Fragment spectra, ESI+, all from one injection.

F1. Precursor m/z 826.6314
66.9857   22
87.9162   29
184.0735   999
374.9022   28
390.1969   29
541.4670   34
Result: The ion is C47H89NO8P+. Class: Glycerophospholipids.
Annotated peaks: 184.0735 C5H15NO4P+

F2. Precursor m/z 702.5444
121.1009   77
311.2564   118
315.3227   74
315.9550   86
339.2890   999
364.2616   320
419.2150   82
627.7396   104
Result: Likely formula C39H76NO7P ([M+H]+, ion C39H77NO7P+). Class: Glycerophospholipids.
Annotated peaks: 364.2616 C18H39NO4P+; 339.2890 C21H39O3+; 121.1009 C9H13+

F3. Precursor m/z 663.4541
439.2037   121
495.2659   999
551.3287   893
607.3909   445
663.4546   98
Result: [M+H]+ of Tris(2,4-di-tert-butylphenyl)phosphate (C42H63O4P); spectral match. CC(C)(C)c1ccc(OP(=O)(Oc2ccc(C(C)(C)C)cc2C(C)(C)C)Oc2ccc(C(C)(C)C)cc2C(C)(C)C)c(C(C)(C)C)c1. Compound class: Organic acids and derivatives / Organic phosphoric acids and derivatives. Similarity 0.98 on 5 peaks.
Annotated peaks: 663.4546 precursor; 607.3909 C38H56O4P+ (C4H8 lost); 551.3287 C34H48O4P+; 495.2659 C30H40O4P+; 439.2037 C26H32O4P+

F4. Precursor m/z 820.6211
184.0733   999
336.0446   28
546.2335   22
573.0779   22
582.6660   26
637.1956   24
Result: Level 3: PC O-40:6 | C48H86NO7P | [M+H]+.
Annotated peaks: 184.0733 C5H15NO4P+

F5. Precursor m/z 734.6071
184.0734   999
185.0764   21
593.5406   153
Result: Level 3: PC O-33:0 | C41H84NO7P | [M+H]+.
Annotated peaks: 184.0734 C5H15NO4P+

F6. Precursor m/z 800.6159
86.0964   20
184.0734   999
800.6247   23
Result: Likely formula C45H86NO8P ([M+H]+, ion C45H87NO8P+). Class: Glycerophospholipids.
Annotated peaks: 800.6247 precursor; 184.0734 C5H15NO4P+

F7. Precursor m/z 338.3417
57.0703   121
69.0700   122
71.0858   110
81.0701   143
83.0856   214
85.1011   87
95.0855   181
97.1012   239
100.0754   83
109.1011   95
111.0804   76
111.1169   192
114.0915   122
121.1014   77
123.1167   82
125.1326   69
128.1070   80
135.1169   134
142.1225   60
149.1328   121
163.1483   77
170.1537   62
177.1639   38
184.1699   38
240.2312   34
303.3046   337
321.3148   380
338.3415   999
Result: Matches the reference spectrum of FA 22:1 amide: C22H43NO, ion [M+H]+. Class: fatty acid amide.
Annotated peaks: 338.3415 precursor; 321.3148 C22H41O+ (NH3 lost); 303.3046 C22H39+ (H2O + NH3 lost); 240.2312 C15H30NO+ (C7H14 lost); 184.1699 C11H22NO+; 177.1639 C13H21+; 170.1537 C10H20NO+; 163.1483 C12H19+; 149.1328 C11H17+; 142.1225 C8H16NO+; 135.1169 C10H15+; 128.1070 C7H14NO+; 125.1326 C9H17+; 123.1167 C9H15+; 121.1014 C9H13+; 114.0915 C6H12NO+; 111.1169 C8H15+; 111.0804 C7H11O+; 109.1011 C8H13+; 100.0754 C5H10NO+; 97.1012 C7H13+; 95.0855 C7H11+; 85.1011 C6H13+; 83.0856 C6H11+; 81.0701 C6H9+; 71.0858 C5H11+; 69.0700 C5H9+; 57.0703 C4H9+

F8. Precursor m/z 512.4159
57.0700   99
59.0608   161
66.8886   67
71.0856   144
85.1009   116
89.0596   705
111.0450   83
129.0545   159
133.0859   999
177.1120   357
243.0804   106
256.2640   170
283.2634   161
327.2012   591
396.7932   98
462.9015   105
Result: Likely formula C26H54O8 ([M+NH4]+, ion C26H58NO8+). Class: Organooxygen compounds.
Structure candidates for C26H54O8 [M+NH4]+, most likely first: Dodecylheptaglycol, CCCCCCCCCCCCOCCOCCOCCOCCOCCOCCOCCO (0.30); CCCCCCCCCCC(C)OCCOCCOCCOCCOCCOCCOCCO (in silico) (0.05); other (0.65)
Annotated peaks: 327.2012 C14H31O8+; 256.2640 C16H34NO+; 177.1120 C8H17O4+; 133.0859 C6H13O3+; 129.0545 C6H9O3+; 111.0450 C6H7O2+; 89.0596 C4H9O2+; 85.1009 C6H13+; 71.0856 C5H11+; 57.0700 C4H9+

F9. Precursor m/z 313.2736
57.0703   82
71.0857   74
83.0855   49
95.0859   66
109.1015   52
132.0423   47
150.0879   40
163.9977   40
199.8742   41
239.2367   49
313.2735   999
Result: The ion is C19H37O3+.
Annotated peaks: 313.2735 precursor; 239.2367 C16H31O+ (C3H6O2 lost); 109.1015 C8H13+; 95.0859 C7H11+; 83.0855 C6H11+; 71.0857 C5H11+; 57.0703 C4H9+

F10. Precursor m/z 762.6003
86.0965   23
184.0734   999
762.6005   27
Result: Likely formula C42H84NO8P ([M+H]+, ion C42H85NO8P+). Class: Glycerophospholipids.
Annotated peaks: 762.6005 precursor; 184.0734 C5H15NO4P+

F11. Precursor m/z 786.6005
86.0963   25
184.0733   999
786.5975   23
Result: The ion is C44H85NO8P+. Class: Glycerophospholipids.
Annotated peaks: 786.5975 precursor; 184.0733 C5H15NO4P+

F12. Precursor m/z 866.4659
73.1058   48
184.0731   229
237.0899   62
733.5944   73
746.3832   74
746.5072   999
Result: Unknown.

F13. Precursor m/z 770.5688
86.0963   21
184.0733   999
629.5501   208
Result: The ion is C43H81NO8P+. Class: Glycerophospholipids.
Annotated peaks: 629.5501 C41H73O4+; 184.0733 C5H15NO4P+

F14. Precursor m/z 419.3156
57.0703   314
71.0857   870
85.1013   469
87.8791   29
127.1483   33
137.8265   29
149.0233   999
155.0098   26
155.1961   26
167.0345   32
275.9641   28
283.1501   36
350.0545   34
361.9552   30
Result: Formula only (level 4): C26H42O4, [M+H]+.
Annotated peaks: 149.0233 C8H5O3+; 85.1013 C6H13+; 71.0857 C5H11+; 57.0703 C4H9+

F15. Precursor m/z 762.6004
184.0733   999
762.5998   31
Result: Likely formula C42H84NO8P ([M+H]+, ion C42H85NO8P+). Class: Glycerophospholipids.
Annotated peaks: 762.5998 precursor; 184.0733 C5H15NO4P+

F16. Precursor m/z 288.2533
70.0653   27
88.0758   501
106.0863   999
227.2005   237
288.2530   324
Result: Lauryl diethanolamide, C16H33NO3, [M+H]+, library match (level 2). SMILES CCCCCCCCCCCC(=O)N(CCO)CCO Chain, branch and double-bond positions are not determined. Compound class: Lipids and lipid-like molecules > Fatty Acyls. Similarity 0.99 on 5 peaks.
Annotated peaks: 288.2530 precursor; 227.2005 C14H27O2+ (C2H7NO lost); 106.0863 C4H12NO2+; 88.0758 C4H10NO+; 70.0653 C4H8N+

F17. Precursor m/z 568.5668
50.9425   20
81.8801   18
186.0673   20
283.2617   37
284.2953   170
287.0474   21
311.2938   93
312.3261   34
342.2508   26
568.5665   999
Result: The ion is C36H74NO3+. Class: Fatty Acyls.
Annotated peaks: 568.5665 precursor; 312.3261 C20H42NO+; 311.2938 C20H39O2+; 284.2953 C18H38NO+

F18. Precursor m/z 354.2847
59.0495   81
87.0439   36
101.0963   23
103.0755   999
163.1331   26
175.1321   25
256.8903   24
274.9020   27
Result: Likely formula C17H36O6 ([M+NH4]+, ion C17H40NO6+). Class: Organooxygen compounds.
Structure candidates for C17H36O6 [M+NH4]+, most likely first: CCCCOCCOCCOCOCCOCCOCCCC (0.42); other (0.58)
Annotated peaks: 103.0755 C5H11O2+; 59.0495 C3H7O+

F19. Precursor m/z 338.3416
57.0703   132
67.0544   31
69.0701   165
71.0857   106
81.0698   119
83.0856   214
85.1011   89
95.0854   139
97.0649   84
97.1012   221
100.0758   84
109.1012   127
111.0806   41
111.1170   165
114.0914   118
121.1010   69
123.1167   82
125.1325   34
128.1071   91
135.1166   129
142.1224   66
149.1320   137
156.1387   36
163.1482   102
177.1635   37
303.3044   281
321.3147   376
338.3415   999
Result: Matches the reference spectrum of FA 22:1 amide: C22H43NO, ion [M+H]+. (fatty acid amide).
Annotated peaks: 338.3415 precursor; 321.3147 C22H41O+ (NH3 lost); 303.3044 C22H39+ (H2O + NH3 lost); 177.1635 C13H21+; 163.1482 C12H19+; 156.1387 C9H18NO+; 149.1320 C11H17+; 142.1224 C8H16NO+; 135.1166 C10H15+; 128.1071 C7H14NO+; 125.1325 C9H17+; 123.1167 C9H15+; 121.1010 C9H13+; 114.0914 C6H12NO+; 111.1170 C8H15+; 111.0806 C7H11O+; 109.1012 C8H13+; 100.0758 C5H10NO+; 97.1012 C7H13+; 97.0649 C6H9O+; 95.0854 C7H11+; 85.1011 C6H13+; 83.0856 C6H11+; 81.0698 C6H9+; 71.0857 C5H11+; 69.0701 C5H9+; 67.0544 C5H7+; 57.0703 C4H9+

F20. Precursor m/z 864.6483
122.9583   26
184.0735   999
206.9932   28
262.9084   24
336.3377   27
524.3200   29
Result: [M+H]+ of PC 42:5, C50H90NO8P (rule-based lipid annotation).
Annotated peaks: 184.0735 C5H15NO4P+

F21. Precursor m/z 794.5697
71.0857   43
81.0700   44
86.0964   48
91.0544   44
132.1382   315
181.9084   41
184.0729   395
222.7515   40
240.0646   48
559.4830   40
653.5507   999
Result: The ion is C45H81NO8P+. Class: Glycerophospholipids.
Annotated peaks: 653.5507 C43H73O4+; 240.0646 C14H10NO3+; 184.0729 C5H15NO4P+; 132.1382 C7H18NO+; 91.0544 C7H7+; 86.0964 C5H12N+; 81.0700 C6H9+; 71.0857 C5H11+

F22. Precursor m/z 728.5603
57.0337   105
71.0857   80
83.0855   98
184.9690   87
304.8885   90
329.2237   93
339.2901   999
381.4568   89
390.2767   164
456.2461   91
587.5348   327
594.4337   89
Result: Likely formula C41H78NO7P ([M+H]+, ion C41H79NO7P+). Class: Glycerophospholipids.
Annotated peaks: 390.2767 C20H41NO4P+; 339.2901 C21H39O3+; 329.2237 C18H34O3P+; 83.0855 C6H11+; 71.0857 C5H11+; 57.0337 C3H5O+

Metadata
Source: Homo sapiens
Mass spectrometer: Thermo Q Exactive Orbitrap
Sample: strain: 22Rv1; material: prostate cancer cells; extract: butanol-methanol 1:1; genotype: wild type control; chromatography: Reversed phase; Acquity CSH C18 (100 x 2.1mm, 1.7um); condition: 22rv1_CTL
Study: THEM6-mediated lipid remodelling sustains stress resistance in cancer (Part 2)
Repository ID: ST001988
